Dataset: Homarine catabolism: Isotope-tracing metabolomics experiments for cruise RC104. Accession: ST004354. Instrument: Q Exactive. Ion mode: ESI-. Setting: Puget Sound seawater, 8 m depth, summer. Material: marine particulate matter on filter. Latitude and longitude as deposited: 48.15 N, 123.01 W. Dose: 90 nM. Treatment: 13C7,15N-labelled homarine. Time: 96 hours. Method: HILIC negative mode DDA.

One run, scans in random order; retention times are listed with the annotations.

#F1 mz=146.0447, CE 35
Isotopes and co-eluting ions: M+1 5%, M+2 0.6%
146.045,32 [precursor] 128.034,52 [C5H6NO3- loss of H2O] 102.055,100 [C4H8NO2- loss of CO2]
Annotation: [M-H]- of C5H9NO4: glutamic acid, NC(CCC(=O)O)C(=O)O. Class: Carboxylic acids and derivatives. (p = 0.96). Observed at 12.10 min.
Possible structures for C5H9NO4 [M-H]- (probability): 0.96 glutamic acid, NC(CCC(=O)O)C(=O)O; 0.04 none of these

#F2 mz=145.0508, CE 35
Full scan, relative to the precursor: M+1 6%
145.051,51 [precursor] 118.040,100 [C6H4N3- loss of HCN] 77.013,14 [C4HN2- loss of C3H4N2] 65.013,7 [C3HN2- loss of C4H4N2]
Annotation: Ion C7H5N4-, likely [M-H]- of C7H6N4; structure open. (p = 0.98). Observed at 17.85 min.

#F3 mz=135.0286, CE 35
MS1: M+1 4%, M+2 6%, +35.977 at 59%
135.029,44 [precursor] 89.023,11 [C3H5O3- loss of CH2O2] 75.007,100 [C2H3O3- loss of C2H4O2] 72.992,11 [C2HO3- loss of C2H6O2] 71.013,5 [C3H3O2- loss of CH2O2 + H2O] 59.013,7 [C2H3O2- loss of C2H4O3]
Annotation: The ion is C4H7O5-. Class: Organooxygen compounds. (p = 0.99). Observed at 13.69 min.

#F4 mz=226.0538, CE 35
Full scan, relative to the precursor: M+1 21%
226.055,47 171.006,46 156.012,92 [C6H6NO2S- loss of C4H6O] 152.995,10 152.011,10 141.001,28 [C6H5O2S- loss of C4H7NO] 96.968,12 92.049,9 [C6H6N- loss of C4H6O3S] 78.958,87 63.961,6 57.033,100 [C3H5O- loss of C7H7NO2S]
Annotation: Ion C10H12NO3S-, likely [M-H]- of C10H13NO3S; structure open. Class: Benzene and substituted derivatives. (p = 0.92). Observed at 11.55 min.
Possible structures for C10H13NO3S [M-H]- (probability): 0.39 N-(3-oxobutyl)benzenesulfonamide, CC(=O)CCNS(=O)(=O)c1ccccc1; 0.61 none of these

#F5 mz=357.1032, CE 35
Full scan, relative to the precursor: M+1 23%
357.104,100 [precursor] 321.025,21 218.216,7 177.039,10 [C6H9O6- loss of C6H12O6] 159.029,9 [C6H7O5- loss of C6H14O7] 129.018,19 [C5H5O4-] 119.034,11 [C4H7O4-] 113.023,8 [C5H5O3-] 101.023,17 [C4H5O3-] 89.023,22 [C3H5O3-] 87.008,40 [C3H3O3-] 85.028,21 [C4H5O2-] 71.013,20 [C3H3O2-] 59.013,32 [C2H3O2-]
Annotation: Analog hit: Turanose | OCC1OC(OC2C(O)C(O)COC2(O)CO)C(O)C(O)C1O | [M-H]- | delta +15.9949 | +O. (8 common, 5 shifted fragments) Ion C12H21O12-, neutral C12H22O12. The scaffold is a hypothesis. Observed at 12.24 min.

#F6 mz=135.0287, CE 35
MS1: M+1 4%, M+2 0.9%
135.029,44 [precursor] 89.023,12 [C3H5O3- loss of CH2O2] 75.008,100 [C2H3O3- loss of C2H4O2] 72.992,10 [C2HO3- loss of C2H6O2] 71.013,6 [C3H3O2- loss of CH2O2 + H2O] 59.013,11 [C2H3O2- acetate or sugar cross-ring ion]
Annotation: C4H8O5, seen as [M-H]-. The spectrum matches Threonic acid, OCC(O)C(O)C(=O)O (MSI level 2). Compound class: Organic oxygen compounds > Organooxygen compounds. Observed at 11.00 min.

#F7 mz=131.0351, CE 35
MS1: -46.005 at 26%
131.035,100 [precursor] 105.044,3 91.029,7 [C5H3N2- loss of CN2] 90.008,4 [C4N3- loss of C2H3N] 89.013,38 87.044,5 82.958,2 67.029,6 65.013,14 [C3HN2- loss of C3H2N2]
Annotation: The ion is C6H3N4-. Class: Organonitrogen compounds. (p = 1.00). Observed at 16.14 min.

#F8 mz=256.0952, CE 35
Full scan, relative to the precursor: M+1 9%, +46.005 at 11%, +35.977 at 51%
256.095,92 [precursor] 182.058,45 171.006,11 [C3H8O6P- loss of C5H11N] 152.995,18 [C3H6O5P- glycerophosphate minus water] 78.958,100 [O3P- metaphosphate]
Annotation: Neutral formula C8H20NO6P ([M-H]-); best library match Glycero-3-phosphocholine, SMILES C(O)C(O)COP(=O)([O-])OCC[N+](C)(C)C. Belongs to Lipids and lipid-like molecules / Glycerophospholipids. Observed at 11.47 min.

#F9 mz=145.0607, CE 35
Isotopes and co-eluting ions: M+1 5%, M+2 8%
145.061,93 [precursor] 128.034,43 [C5H6NO3- loss of NH3] 127.050,100 [C5H7N2O2- loss of H2O] 125.035,15 118.040,43 109.039,43 [C5H5N2O- loss of 2 H2O] 101.071,14 [C4H9N2O- loss of CO2] 101.060,15 85.028,50 [C4H5O2- loss of CH4N2O] 84.044,32 [C4H6NO- loss of CH3NO2] 83.049,8 82.029,6 [C4H4NO- loss of CH5NO2] 74.024,16 [C2H4NO2- loss of C3H5NO] 58.029,6 [C2H4NO- loss of C3H5NO2]
Annotation: Ion C5H9N2O3-, likely [M-H]- of C5H10N2O3; structure open. (p = 0.74). Observed at 11.70 min.
Possible structures for C5H10N2O3 [M-H]- (probability): 0.22 Glutamine, NC(=O)CCC(N)C(=O)O; 0.05 Ala-gly, CC(N)C(=O)NCC(=O)O; 0.73 none of these

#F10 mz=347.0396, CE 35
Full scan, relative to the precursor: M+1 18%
347.040,42 [precursor] 332.900,4 211.001,5 [C6H4N4O3P- loss of C4H8O5] 135.030,19 [C5H3N4O- from *n1cnc2c(=O)[nH]cnc21] 96.968,36 [H2O4P- dihydrogen phosphate] 78.958,100 [O3P- metaphosphate]
Annotation: Level 2: Inosine-5'-monophosphate | C10H13N4O8P | [M-H]- | O=c1[nH]cnc2c1ncn2C1OC(COP(=O)(O)O)C(O)C1O. Compound class: Nucleosides, nucleotides, and analogues > Purine nucleotides. Observed at 13.23 min.

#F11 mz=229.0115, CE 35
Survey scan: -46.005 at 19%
229.011,11 [precursor] 218.798,8 138.979,10 [C2H4O5P- loss of C3H6O3] 96.968,100 [H2O4P- loss of C5H8O4] 78.958,67 [O3P- loss of C5H10O5] 74.993,7
Annotation: The ion is C5H10O8P-. (p = 1.00). Observed at 13.26 min.

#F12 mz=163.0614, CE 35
163.061,33 [precursor] 146.035,6 [C7H4N3O- loss of NH3] 136.949,8 136.051,30 [C6H6N3O- loss of HCN] 135.044,7 121.051,100 [C5H5N4- loss of C2H2O] 121.040,20 [C6H5N2O- loss of CH2N2] 120.056,18 [C6H6N3- loss of HNCO] 109.039,6 [C5H5N2O- loss of C2H2N2] 82.040,31 [C3H4N3- loss of C4H3NO] 81.045,10 [C4H5N2- loss of C3H2N2O] 78.958,10 65.013,8 [C3HN2- loss of C4H6N2O] 56.995,15
Annotation: Ion formula probably C7H7N4O-. Another ion of the same compound would help confirm this. (p = 0.67). Observed at 14.13 min.

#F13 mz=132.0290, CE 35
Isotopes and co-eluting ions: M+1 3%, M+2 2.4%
132.029,33 [precursor] 115.002,28 [C4H3O4- loss of NH3] 114.018,5 [C4H4NO3- loss of H2O] 88.039,100 [C3H6NO2- loss of CO2] 71.013,14 [C3H3O2- loss of CH3NO2]
Annotation: [M-H]- of C4H7NO4: Aspartic acid, NC(CC(=O)O)C(=O)O. Class: Carboxylic acids and derivatives. (p = 0.97). Observed at 12.81 min.
Possible structures for C4H7NO4 [M-H]- (probability): 0.97 Aspartic acid, NC(CC(=O)O)C(=O)O; 0.03 none of these

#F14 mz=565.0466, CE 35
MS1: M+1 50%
565.048,51 [precursor] 384.984,10 323.029,100 323.006,5 320.979,6 272.956,6 241.011,11 211.001,8 158.924,19 111.019,11 [C4H3N2O2-] 96.968,34 [H2O4P-] 78.958,81 [O3P-] 61.987,4
Annotation: [M-H]- of Uridine diphosphate glucose (C15H24N2O17P2); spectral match. O=c1nc(O)ccn1C1OC(COP(=O)(O)OP(=O)(O)OC2OC(CO)C(O)C(O)C2O)C(O)C1O Regioisomers cannot be ruled out by MS2. Compound class: Nucleosides, nucleotides, and analogues / Pyrimidine nucleotides. Observed at 13.68 min.

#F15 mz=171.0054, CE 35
171.006,15 [precursor] 136.862,5 134.864,4 96.968,7 [H2O4P- loss of C3H6O2] 78.958,100 [O3P- loss of C3H8O3]
Annotation: Ion C3H8O6P-, likely [M-H]- of C3H9O6P; structure open. (p = 0.92). Observed at 11.39 min.
Possible structures for C3H9O6P [M-H]- (probability): 0.41 Glycerol 3-phosphate, O=P(O)(O)OCC(O)CO; 0.19 Glycerol 2-phosphate, O=P(O)(O)OC(CO)CO; 0.05 1,1-dihydroxypropan-2-yl dihydrogen phosphate, CC(OP(=O)(O)O)C(O)O; 0.35 none of these

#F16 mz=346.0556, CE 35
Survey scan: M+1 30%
346.056,41 [precursor] 211.001,6 [C6H4N4O3P- loss of C4H9NO4] 134.046,15 [C5H4N5-] 96.968,28 [H2O4P-] 78.958,100 [O3P-]
Annotation: Putatively adenosine 5'-monophosphate (C10H14N5O7P, [M-H]-): Nc1ncnc2c1ncn2C1OC(COP(=O)(O)O)C(O)C1O The isomer 3'-AMP (Nc1ncnc2c1ncn2C1OC(CO)C(OP(=O)(O)O)C1O) fits about as well. (Purine nucleotides). Observed at 11.81 min.

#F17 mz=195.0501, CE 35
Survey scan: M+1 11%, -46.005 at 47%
195.050,100 [precursor] 177.040,11 176.928,8 129.018,69 [C5H5O4- loss of CH6O3] 107.049,7 99.007,19 [C4H3O3- loss of C2H8O4] 89.023,6 [C3H5O3- loss of C3H6O4] 87.008,16 [C3H3O3- loss of C3H8O4] 85.028,8 [C4H5O2- loss of C2H6O5] 78.958,8 75.008,96 [C2H3O3- loss of C4H8O4] 71.013,12 [C3H3O2- loss of C3H8O5] 61.987,7 59.013,13 [C2H3O2- loss of C4H8O5]
Annotation: Level 3: C6H12O7 | [M-H]- | Gluconic acid or isomer | O=C(O)C(O)C(O)C(O)C(O)CO. Compound class: Organooxygen compounds. Observed at 11.57 min.

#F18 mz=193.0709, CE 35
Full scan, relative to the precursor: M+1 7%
193.071,72 [precursor] 175.060,100 [C7H11O5- loss of H2O] 139.039,11 [C7H7O3- loss of 3 H2O] 136.948,6 111.044,10 [C6H7O2- loss of CH6O4] 101.023,15 [C4H5O3- loss of C3H8O3] 99.044,11 [C5H7O2- loss of C2H6O4] 97.028,14 [C5H5O2- loss of C2H8O4] 87.008,8 [C3H3O3- loss of C4H10O3] 85.028,10 [C4H5O2- loss of C3H8O4] 78.958,31 73.028,6 [C3H5O2- loss of C4H8O4] 71.013,11 [C3H3O2- loss of C4H10O4] 59.013,5 [C2H3O2- loss of C5H10O4]
Annotation: Ion C7H13O6-, likely [M-H]- of C7H14O6; structure open. Class: Organooxygen compounds. (p = 0.98). Observed at 12.69 min.
